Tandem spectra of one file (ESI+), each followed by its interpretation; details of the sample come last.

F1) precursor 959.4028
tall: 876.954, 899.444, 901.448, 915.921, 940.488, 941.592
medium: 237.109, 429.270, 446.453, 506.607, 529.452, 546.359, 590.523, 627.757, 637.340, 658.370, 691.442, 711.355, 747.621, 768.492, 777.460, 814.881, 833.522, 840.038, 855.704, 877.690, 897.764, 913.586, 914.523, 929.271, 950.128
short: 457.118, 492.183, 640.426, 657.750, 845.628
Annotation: Unknown. Eluted at 12.8 min.

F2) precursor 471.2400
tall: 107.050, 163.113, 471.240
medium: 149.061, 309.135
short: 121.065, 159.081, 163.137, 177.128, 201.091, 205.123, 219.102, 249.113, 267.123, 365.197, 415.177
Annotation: Ion formula C27H35O7+; adduct and structure open. Estimated probability 0.97. Eluted at 13.2 min.
Fragment ions: m/z 107.050 C7H7O+; m/z 149.061 C9H9O2+; m/z 159.081 C11H11O+; m/z 163.113 C11H15O+; m/z 205.123 C13H17O2+; m/z 309.135 C16H21O6+; m/z 415.177 C23H27O7+ (C4H8 lost); m/z 471.240 precursor

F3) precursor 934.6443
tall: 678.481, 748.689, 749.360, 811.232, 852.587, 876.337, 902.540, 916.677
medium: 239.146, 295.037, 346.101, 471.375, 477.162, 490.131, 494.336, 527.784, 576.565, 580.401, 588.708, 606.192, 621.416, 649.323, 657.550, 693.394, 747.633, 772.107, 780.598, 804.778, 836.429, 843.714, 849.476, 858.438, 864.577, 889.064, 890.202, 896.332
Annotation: Unknown. Eluted at 13.4 min.

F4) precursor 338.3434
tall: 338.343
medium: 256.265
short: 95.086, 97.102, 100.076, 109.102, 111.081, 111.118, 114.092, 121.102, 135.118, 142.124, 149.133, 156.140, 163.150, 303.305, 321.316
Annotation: Ion formula C22H44NO+; adduct and structure open. Estimated probability 1.00. Eluted at 13.4 min.
Fragment ions: m/z 95.086 C7H11+; m/z 97.102 C7H13+; m/z 100.076 C5H10NO+; m/z 109.102 C8H13+; m/z 111.081 C7H11O+; m/z 111.118 C8H15+; m/z 114.092 C6H12NO+; m/z 121.102 C9H13+; m/z 135.118 C10H15+; m/z 142.124 C8H16NO+; m/z 149.133 C11H17+; m/z 156.140 C9H18NO+; m/z 163.150 C12H19+; m/z 256.265 C16H34NO+ (C6H10 lost); m/z 303.305 C22H39+ (H2O + NH3 lost); m/z 321.316 C22H41O+ (NH3 lost); m/z 338.343 precursor

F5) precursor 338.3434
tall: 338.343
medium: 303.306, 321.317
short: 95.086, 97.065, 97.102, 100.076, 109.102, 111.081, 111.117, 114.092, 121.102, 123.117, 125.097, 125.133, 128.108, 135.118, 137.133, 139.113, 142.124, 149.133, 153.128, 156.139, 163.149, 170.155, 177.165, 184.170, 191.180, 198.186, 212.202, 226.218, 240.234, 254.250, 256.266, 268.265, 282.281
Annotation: C22H43NO, seen as [M+H]+: FA 22:1 amide. Double-bond position and branching are not determined. Belongs to fatty acid amide. Eluted at 13.9 min.
Fragment ions: m/z 95.086 C7H11+; m/z 97.065 C6H9O+; m/z 97.102 C7H13+; m/z 100.076 C5H10NO+; m/z 109.102 C8H13+; m/z 111.081 C7H11O+; m/z 111.117 C8H15+; m/z 114.092 C6H12NO+; m/z 121.102 C9H13+; m/z 123.117 C9H15+; m/z 125.097 C8H13O+; m/z 125.133 C9H17+; m/z 128.108 C7H14NO+; m/z 135.118 C10H15+; m/z 137.133 C10H17+; m/z 139.113 C9H15O+; m/z 142.124 C8H16NO+; m/z 149.133 C11H17+; m/z 153.128 C10H17O+; m/z 156.139 C9H18NO+; m/z 163.149 C12H19+; m/z 170.155 C10H20NO+; m/z 177.165 C13H21+; m/z 184.170 C11H22NO+; m/z 198.186 C12H24NO+; m/z 212.202 C13H26NO+; m/z 226.218 C14H28NO+; m/z 240.234 C15H30NO+ (C7H14 lost); m/z 254.250 C16H32NO+ (C6H12 lost); m/z 268.265 C17H34NO+ (C5H10 lost); m/z 282.281 C18H36NO+ (C4H8 lost); m/z 303.306 C22H39+ (H2O + NH3 lost); m/z 321.317 C22H41O+ (NH3 lost); m/z 338.343 precursor

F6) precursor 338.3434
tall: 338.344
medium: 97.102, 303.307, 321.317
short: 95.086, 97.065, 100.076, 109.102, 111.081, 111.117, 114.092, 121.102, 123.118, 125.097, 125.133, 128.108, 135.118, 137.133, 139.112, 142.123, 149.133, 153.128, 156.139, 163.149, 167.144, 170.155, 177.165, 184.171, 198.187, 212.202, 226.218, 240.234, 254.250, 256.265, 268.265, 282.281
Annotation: Lipid FA 22:1 amide (C22H43NO, [M+H]+), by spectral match. The chain is known only by its carbons and double bonds. (fatty acid amide). Eluted at 14.2 min.
Fragment ions: m/z 97.102 C7H13+; m/z 109.102 C8H13+; m/z 111.117 C8H15+; m/z 114.092 C6H12NO+; m/z 121.102 C9H13+; m/z 123.118 C9H15+; m/z 125.133 C9H17+; m/z 128.108 C7H14NO+; m/z 135.118 C10H15+; m/z 137.133 C10H17+; m/z 139.112 C9H15O+; m/z 142.123 C8H16NO+; m/z 149.133 C11H17+; m/z 153.128 C10H17O+; m/z 156.139 C9H18NO+; m/z 163.149 C12H19+; m/z 167.144 C11H19O+; m/z 170.155 C10H20NO+; m/z 177.165 C13H21+; m/z 184.171 C11H22NO+; m/z 198.187 C12H24NO+; m/z 212.202 C13H26NO+; m/z 226.218 C14H28NO+; m/z 240.234 C15H30NO+ (C7H14 lost); m/z 254.250 C16H32NO+ (C6H12 lost); m/z 268.265 C17H34NO+ (C5H10 lost); m/z 282.281 C18H36NO+ (C4H8 lost); m/z 303.307 C22H39+ (H2O + NH3 lost); m/z 321.317 C22H41O+ (NH3 lost); m/z 338.344 precursor

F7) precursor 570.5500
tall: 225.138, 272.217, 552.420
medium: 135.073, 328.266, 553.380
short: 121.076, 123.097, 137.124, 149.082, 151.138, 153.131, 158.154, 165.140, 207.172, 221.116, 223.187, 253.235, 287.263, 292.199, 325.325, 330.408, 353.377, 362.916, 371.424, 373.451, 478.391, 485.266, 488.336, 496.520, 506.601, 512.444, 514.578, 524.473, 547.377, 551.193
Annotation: Unknown. Eluted at 14.2 min.

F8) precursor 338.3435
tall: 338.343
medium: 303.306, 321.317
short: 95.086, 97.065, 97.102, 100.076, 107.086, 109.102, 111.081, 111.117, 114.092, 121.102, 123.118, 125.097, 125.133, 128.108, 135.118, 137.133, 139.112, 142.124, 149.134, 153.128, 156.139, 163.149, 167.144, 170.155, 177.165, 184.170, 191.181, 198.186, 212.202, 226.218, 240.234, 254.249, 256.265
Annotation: C22H43NO, seen as [M+H]+: FA 22:1 amide. Belongs to fatty acid amide. Eluted at 14.4 min.
Fragment ions: m/z 95.086 C7H11+; m/z 97.065 C6H9O+; m/z 97.102 C7H13+; m/z 100.076 C5H10NO+; m/z 107.086 C8H11+; m/z 109.102 C8H13+; m/z 111.081 C7H11O+; m/z 111.117 C8H15+; m/z 114.092 C6H12NO+; m/z 121.102 C9H13+; m/z 123.118 C9H15+; m/z 125.097 C8H13O+; m/z 125.133 C9H17+; m/z 128.108 C7H14NO+; m/z 135.118 C10H15+; m/z 137.133 C10H17+; m/z 139.112 C9H15O+; m/z 142.124 C8H16NO+; m/z 149.134 C11H17+; m/z 153.128 C10H17O+; m/z 156.139 C9H18NO+; m/z 163.149 C12H19+; m/z 170.155 C10H20NO+; m/z 177.165 C13H21+; m/z 184.170 C11H22NO+; m/z 198.186 C12H24NO+; m/z 212.202 C13H26NO+; m/z 226.218 C14H28NO+; m/z 240.234 C15H30NO+ (C7H14 lost); m/z 254.249 C16H32NO+ (C6H12 lost); m/z 303.306 C22H39+ (H2O + NH3 lost); m/z 321.317 C22H41O+ (NH3 lost); m/z 338.343 precursor

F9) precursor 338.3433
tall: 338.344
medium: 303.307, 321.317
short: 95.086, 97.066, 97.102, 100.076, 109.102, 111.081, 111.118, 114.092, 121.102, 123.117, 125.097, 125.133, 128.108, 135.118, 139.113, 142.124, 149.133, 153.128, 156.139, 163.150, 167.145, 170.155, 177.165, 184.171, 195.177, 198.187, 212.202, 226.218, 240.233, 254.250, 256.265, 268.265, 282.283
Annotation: C22H43NO, seen as [M+H]+: FA 22:1 amide. Class: fatty acid amide. Eluted at 14.5 min.
Fragment ions: m/z 95.086 C7H11+; m/z 97.066 C6H9O+; m/z 97.102 C7H13+; m/z 100.076 C5H10NO+; m/z 109.102 C8H13+; m/z 111.081 C7H11O+; m/z 111.118 C8H15+; m/z 114.092 C6H12NO+; m/z 121.102 C9H13+; m/z 123.117 C9H15+; m/z 125.097 C8H13O+; m/z 125.133 C9H17+; m/z 128.108 C7H14NO+; m/z 135.118 C10H15+; m/z 139.113 C9H15O+; m/z 142.124 C8H16NO+; m/z 149.133 C11H17+; m/z 153.128 C10H17O+; m/z 156.139 C9H18NO+; m/z 163.150 C12H19+; m/z 170.155 C10H20NO+; m/z 177.165 C13H21+; m/z 184.171 C11H22NO+; m/z 198.187 C12H24NO+; m/z 212.202 C13H26NO+; m/z 226.218 C14H28NO+; m/z 240.233 C15H30NO+ (C7H14 lost); m/z 254.250 C16H32NO+ (C6H12 lost); m/z 268.265 C17H34NO+ (C5H10 lost); m/z 303.307 C22H39+ (H2O + NH3 lost); m/z 321.317 C22H41O+ (NH3 lost); m/z 338.344 precursor

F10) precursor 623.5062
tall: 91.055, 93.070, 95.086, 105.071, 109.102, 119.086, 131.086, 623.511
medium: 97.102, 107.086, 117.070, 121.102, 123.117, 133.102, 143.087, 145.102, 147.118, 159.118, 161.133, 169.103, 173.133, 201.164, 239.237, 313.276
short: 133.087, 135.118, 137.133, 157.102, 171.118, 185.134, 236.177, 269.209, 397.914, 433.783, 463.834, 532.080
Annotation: Ion C41H67O4+, likely [M+H-H2O]+ of C41H68O5; structure open. Likely class: Glycerolipids. Estimated probability 0.95. Eluted at 14.6 min.
Fragment ions: m/z 91.055 C7H7+; m/z 93.070 C7H9+; m/z 95.086 C7H11+; m/z 97.102 C7H13+; m/z 105.071 C8H9+; m/z 107.086 C8H11+; m/z 109.102 C8H13+; m/z 117.070 C9H9+; m/z 119.086 C9H11+; m/z 121.102 C9H13+; m/z 123.117 C9H15+; m/z 131.086 C10H11+; m/z 133.102 C10H13+; m/z 135.118 C10H15+; m/z 137.133 C10H17+; m/z 143.087 C11H11+; m/z 145.102 C11H13+; m/z 147.118 C11H15+; m/z 157.102 C12H13+; m/z 159.118 C12H15+; m/z 161.133 C12H17+; m/z 169.103 C13H13+; m/z 171.118 C13H15+; m/z 173.133 C13H17+; m/z 185.134 C14H17+; m/z 201.164 C15H21+; m/z 313.276 C19H37O3+; m/z 623.511 precursor

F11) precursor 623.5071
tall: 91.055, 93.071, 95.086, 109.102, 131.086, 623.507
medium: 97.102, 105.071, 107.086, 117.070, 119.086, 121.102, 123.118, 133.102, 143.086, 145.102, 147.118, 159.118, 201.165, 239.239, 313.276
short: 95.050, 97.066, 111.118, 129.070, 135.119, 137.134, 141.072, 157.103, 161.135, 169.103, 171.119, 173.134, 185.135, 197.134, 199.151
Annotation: Ion C41H67O4+, likely [M+H-H2O]+ of C41H68O5; structure open. Likely class: Glycerolipids. Estimated probability 0.96. Eluted at 14.7 min.
Fragment ions: m/z 91.055 C7H7+; m/z 93.071 C7H9+; m/z 95.050 C6H7O+; m/z 95.086 C7H11+; m/z 97.066 C6H9O+; m/z 97.102 C7H13+; m/z 105.071 C8H9+; m/z 107.086 C8H11+; m/z 109.102 C8H13+; m/z 111.118 C8H15+; m/z 117.070 C9H9+; m/z 119.086 C9H11+; m/z 121.102 C9H13+; m/z 123.118 C9H15+; m/z 129.070 C10H9+; m/z 131.086 C10H11+; m/z 133.102 C10H13+; m/z 137.134 C10H17+; m/z 141.072 C11H9+; m/z 143.086 C11H11+; m/z 145.102 C11H13+; m/z 147.118 C11H15+; m/z 157.103 C12H13+; m/z 159.118 C12H15+; m/z 171.119 C13H15+; m/z 173.134 C13H17+; m/z 197.134 C15H17+; m/z 201.165 C15H21+; m/z 239.239 C16H31O+; m/z 313.276 C19H37O3+; m/z 623.507 precursor

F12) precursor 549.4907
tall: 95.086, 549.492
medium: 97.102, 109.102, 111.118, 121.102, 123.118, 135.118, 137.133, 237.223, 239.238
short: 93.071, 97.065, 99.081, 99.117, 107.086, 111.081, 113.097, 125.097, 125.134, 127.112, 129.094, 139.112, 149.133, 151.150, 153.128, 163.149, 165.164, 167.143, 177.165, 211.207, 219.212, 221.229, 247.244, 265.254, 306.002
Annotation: Ion C35H65O4+, likely [M+H-H2O]+ of C35H66O5; structure open. Likely class: Glycerolipids. Estimated probability 0.92. Eluted at 14.8 min.
Fragment ions: m/z 93.071 C7H9+; m/z 95.086 C7H11+; m/z 97.102 C7H13+; m/z 107.086 C8H11+; m/z 109.102 C8H13+; m/z 111.118 C8H15+; m/z 121.102 C9H13+; m/z 123.118 C9H15+; m/z 125.134 C9H17+; m/z 135.118 C10H15+; m/z 137.133 C10H17+; m/z 149.133 C11H17+; m/z 151.150 C11H19+; m/z 153.128 C10H17O+; m/z 163.149 C12H19+; m/z 165.164 C12H21+; m/z 177.165 C13H21+; m/z 211.207 C14H27O+; m/z 219.212 C16H27+; m/z 237.223 C16H29O+; m/z 239.238 C16H31O+; m/z 265.254 C18H33O+; m/z 549.492 precursor

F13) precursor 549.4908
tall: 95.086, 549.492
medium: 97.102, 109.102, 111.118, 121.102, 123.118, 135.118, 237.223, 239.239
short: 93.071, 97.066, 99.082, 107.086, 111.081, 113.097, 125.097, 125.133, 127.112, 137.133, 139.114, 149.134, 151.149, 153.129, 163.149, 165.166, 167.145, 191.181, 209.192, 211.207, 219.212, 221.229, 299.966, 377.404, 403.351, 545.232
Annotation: Ion C35H65O4+, likely [M+H-H2O]+ of C35H66O5; structure open. Likely class: Glycerolipids. Estimated probability 0.92. Eluted at 15.0 min.
Fragment ions: m/z 93.071 C7H9+; m/z 95.086 C7H11+; m/z 97.102 C7H13+; m/z 99.082 C6H11O+; m/z 107.086 C8H11+; m/z 109.102 C8H13+; m/z 111.081 C7H11O+; m/z 111.118 C8H15+; m/z 121.102 C9H13+; m/z 123.118 C9H15+; m/z 125.097 C8H13O+; m/z 125.133 C9H17+; m/z 135.118 C10H15+; m/z 137.133 C10H17+; m/z 149.134 C11H17+; m/z 151.149 C11H19+; m/z 163.149 C12H19+; m/z 165.166 C12H21+; m/z 219.212 C16H27+; m/z 237.223 C16H29O+; m/z 239.239 C16H31O+; m/z 549.492 precursor

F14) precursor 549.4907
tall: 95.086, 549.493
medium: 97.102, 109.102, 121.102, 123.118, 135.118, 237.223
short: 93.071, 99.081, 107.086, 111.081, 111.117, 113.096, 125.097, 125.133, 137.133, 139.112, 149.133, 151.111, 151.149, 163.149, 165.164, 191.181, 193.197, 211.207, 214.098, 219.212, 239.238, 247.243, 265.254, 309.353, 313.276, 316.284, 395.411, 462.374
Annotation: Ion formula C35H65O4+; adduct and structure open. Likely class: Glycerolipids. Estimated probability 0.99. Eluted at 15.2 min.
Fragment ions: m/z 93.071 C7H9+; m/z 95.086 C7H11+; m/z 97.102 C7H13+; m/z 99.081 C6H11O+; m/z 107.086 C8H11+; m/z 109.102 C8H13+; m/z 111.081 C7H11O+; m/z 111.117 C8H15+; m/z 121.102 C9H13+; m/z 123.118 C9H15+; m/z 125.097 C8H13O+; m/z 125.133 C9H17+; m/z 135.118 C10H15+; m/z 137.133 C10H17+; m/z 139.112 C9H15O+; m/z 149.133 C11H17+; m/z 151.149 C11H19+; m/z 163.149 C12H19+; m/z 211.207 C14H27O+; m/z 219.212 C16H27+; m/z 237.223 C16H29O+; m/z 239.238 C16H31O+; m/z 247.243 C18H31+; m/z 265.254 C18H33O+; m/z 313.276 C19H37O3+; m/z 549.493 precursor

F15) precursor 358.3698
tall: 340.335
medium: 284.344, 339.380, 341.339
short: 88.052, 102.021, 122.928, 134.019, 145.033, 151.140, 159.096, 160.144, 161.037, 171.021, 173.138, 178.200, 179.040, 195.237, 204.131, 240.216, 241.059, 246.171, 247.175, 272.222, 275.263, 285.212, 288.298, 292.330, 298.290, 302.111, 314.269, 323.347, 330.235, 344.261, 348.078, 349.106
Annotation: Ion formula C22H48NO2+; adduct and structure open. Likely class: Fatty Acyls. Estimated probability 0.96. Eluted at 15.4 min.
Candidates for C22H44O2 [M+NH4]+, with the chance of each: behenic-acid, CCCCCCCCCCCCCCCCCCCCCC(=O)O 18%; Butyl stearate, CCCCCCCCCCCCCCCCCC(=O)OCCCC 11%; Ethyl arachidate, CCCCCCCCCCCCCCCCCCCC(=O)OCC 3%; something else 68%

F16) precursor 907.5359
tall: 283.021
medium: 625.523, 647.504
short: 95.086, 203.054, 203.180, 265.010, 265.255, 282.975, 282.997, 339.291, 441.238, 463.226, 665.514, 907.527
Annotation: Ion C47H81NaO13P+, likely [M+Na]+ of C47H81O13P; structure open. Likely class: Glycerophospholipids. Estimated probability 0.98. Eluted at 15.4 min.
Fragment ions: m/z 283.021 C6H13NaO9P+; m/z 339.291 C21H39O3+; m/z 907.527 precursor

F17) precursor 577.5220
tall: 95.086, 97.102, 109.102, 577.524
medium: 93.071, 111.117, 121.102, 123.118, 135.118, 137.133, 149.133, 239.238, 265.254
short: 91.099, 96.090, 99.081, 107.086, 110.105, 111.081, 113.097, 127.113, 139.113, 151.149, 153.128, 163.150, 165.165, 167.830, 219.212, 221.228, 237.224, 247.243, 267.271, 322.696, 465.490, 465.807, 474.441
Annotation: Ion formula C37H69O4+; adduct and structure open. Likely class: Glycerolipids. Estimated probability 1.00. Eluted at 15.5 min.
Fragment ions: m/z 93.071 C7H9+; m/z 95.086 C7H11+; m/z 97.102 C7H13+; m/z 99.081 C6H11O+; m/z 107.086 C8H11+; m/z 109.102 C8H13+; m/z 111.081 C7H11O+; m/z 111.117 C8H15+; m/z 121.102 C9H13+; m/z 123.118 C9H15+; m/z 135.118 C10H15+; m/z 137.133 C10H17+; m/z 149.133 C11H17+; m/z 151.149 C11H19+; m/z 153.128 C10H17O+; m/z 163.150 C12H19+; m/z 165.165 C12H21+; m/z 219.212 C16H27+; m/z 221.228 C16H29+; m/z 237.224 C16H29O+; m/z 239.238 C16H31O+; m/z 247.243 C18H31+; m/z 265.254 C18H33O+; m/z 577.524 precursor

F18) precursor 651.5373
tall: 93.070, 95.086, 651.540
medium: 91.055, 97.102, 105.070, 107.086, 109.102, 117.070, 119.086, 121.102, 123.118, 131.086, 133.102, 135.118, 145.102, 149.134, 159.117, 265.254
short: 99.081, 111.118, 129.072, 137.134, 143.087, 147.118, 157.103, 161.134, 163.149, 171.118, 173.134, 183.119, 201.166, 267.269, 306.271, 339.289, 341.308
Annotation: Ion C43H71O4+, likely [M+H-H2O]+ of C43H72O5; structure open. Likely class: Glycerolipids. Estimated probability 0.93. Eluted at 15.5 min.
Fragment ions: m/z 91.055 C7H7+; m/z 93.070 C7H9+; m/z 95.086 C7H11+; m/z 97.102 C7H13+; m/z 99.081 C6H11O+; m/z 105.070 C8H9+; m/z 107.086 C8H11+; m/z 109.102 C8H13+; m/z 111.118 C8H15+; m/z 117.070 C9H9+; m/z 119.086 C9H11+; m/z 121.102 C9H13+; m/z 123.118 C9H15+; m/z 131.086 C10H11+; m/z 133.102 C10H13+; m/z 135.118 C10H15+; m/z 137.134 C10H17+; m/z 143.087 C11H11+; m/z 145.102 C11H13+; m/z 147.118 C11H15+; m/z 149.134 C11H17+; m/z 157.103 C12H13+; m/z 159.117 C12H15+; m/z 161.134 C12H17+; m/z 163.149 C12H19+; m/z 171.118 C13H15+; m/z 173.134 C13H17+; m/z 183.119 C14H15+; m/z 201.166 C15H21+; m/z 265.254 C18H33O+; m/z 267.269 C18H35O+; m/z 341.308 C21H41O3+; m/z 651.540 precursor

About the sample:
Source: Homo sapiens
Instrument: LTQ Orbitrap Velos
Treatment: viral protein NSP9 plasmid
Material: cells
Time: 48 h
Strain: HEK293T
Study: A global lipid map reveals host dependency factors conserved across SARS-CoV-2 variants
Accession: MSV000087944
